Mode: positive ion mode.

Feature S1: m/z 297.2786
strong (>30%): 279.2679 [C19H35O+ loss of H2O]
medium (5-30%): 139.1112 [C9H15O+] 297.2794 [C19H37O2+ (precursor)] 261.2624 223.2040 [C15H27O+ loss of C4H10O] 153.1233 213.1834 [C13H25O2+ loss of C6H12] 163.1445 209.1858 280.2713 121.1005 [C9H13+] 262.2568 191.1819 177.1665 205.1931 171.1314 81.0682 83.0920 143.1040 261.1400 167.1396 183.2112 [C13H27+]
What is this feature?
The ion is C19H37O2+. Confidence 0.99. It comes off at 483 s.

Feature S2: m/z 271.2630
strong (>30%): 271.2618 [C17H35O2+ (precursor)] 243.2306 [C15H31O2+ loss of C2H4]
medium (5-30%): 153.1237 261.2449 244.2310 145.1229 [C8H17O2+] 236.1290 242.9611
weak (<5%): 167.1440 229.2048 269.2518 244.2922 97.0590
Which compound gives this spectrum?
Likely formula C17H34O2 ([M+H]+, ion C17H35O2+). Confidence 0.92. It comes off at 511 s.

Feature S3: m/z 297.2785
strong (>30%): 297.2764 [C19H37O2+ (precursor)] 251.2368 [C17H31O+ loss of C2H6O] 265.2519 [C18H33O+ loss of CH4O] 233.2293
medium (5-30%): 247.2424 [C18H31+ loss of CH6O2] 252.2391 97.1000 [C7H13+] 135.1173 [C10H15+] 266.2562 177.1645 95.0865 [C7H11+] 149.1332 [C11H17+] 163.1492 [C12H19+] 209.1875 125.1337 234.2276 213.1824 97.0635 [C6H9O+] 199.1672 155.1814 153.1267 [C10H17O+] 237.2258
Annotation?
The ion is C19H37O2+. Confidence 0.94. It comes off at 519 s.

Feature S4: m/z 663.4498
strong (>30%): 663.4509 [C42H64O4P+ (precursor)] 495.2671 [C30H40O4P+] 439.2025 [C26H32O4P+] 551.3301 [C34H48O4P+] 327.0794 383.1374 [C22H24O4P+]
medium (5-30%): 607.3852 251.0465 496.2680 384.1466 440.2100 608.3974 177.1140 385.1426 233.1748 552.3300 175.1306 445.2696 245.1516 497.2681 307.1102 117.0897
Best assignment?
C42H63O4P, [M+H]+: Tris(2,4-di-tert-butylphenyl)phosphate or an isomer (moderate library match). CC(C)(C)c1ccc(OP(=O)(Oc2ccc(C(C)(C)C)cc2C(C)(C)C)Oc2ccc(C(C)(C)C)cc2C(C)(C)C)c(C(C)(C)C)c1. It comes off at 550 s.

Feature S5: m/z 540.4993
strong (>30%): 250.2529 [C17H32N+] 522.4833 [C33H64NO3+ loss of H2O]
medium (5-30%): 523.4928 117.0900 [C6H13O2+] 251.2567 146.0901 268.2657 155.0986 504.4779 [C33H62NO2+ loss of 2 H2O] 236.2401 492.4764 [C32H62NO2+ loss of CH4O2] 199.2177 251.2317 203.1734 195.1357 151.1121 [C10H15O+] 99.0836 233.1663 319.1869 524.4761 268.1960 537.5628
Identity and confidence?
The ion is C33H66NO4+. Confidence 1.00. It comes off at 560 s.

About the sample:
Organism or sample type: Homo sapiens
Acquired on: maXis
Preparation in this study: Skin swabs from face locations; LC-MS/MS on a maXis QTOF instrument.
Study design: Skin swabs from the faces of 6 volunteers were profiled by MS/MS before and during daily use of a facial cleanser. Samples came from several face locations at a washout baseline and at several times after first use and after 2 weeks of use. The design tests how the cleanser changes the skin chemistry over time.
Sample: treatment: Colgate facial cleanser; time: day 14, 88 hours after use; material: facial skin swab
Data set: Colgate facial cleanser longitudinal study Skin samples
Tags: Facial cleanser, skin, temporal
Accession: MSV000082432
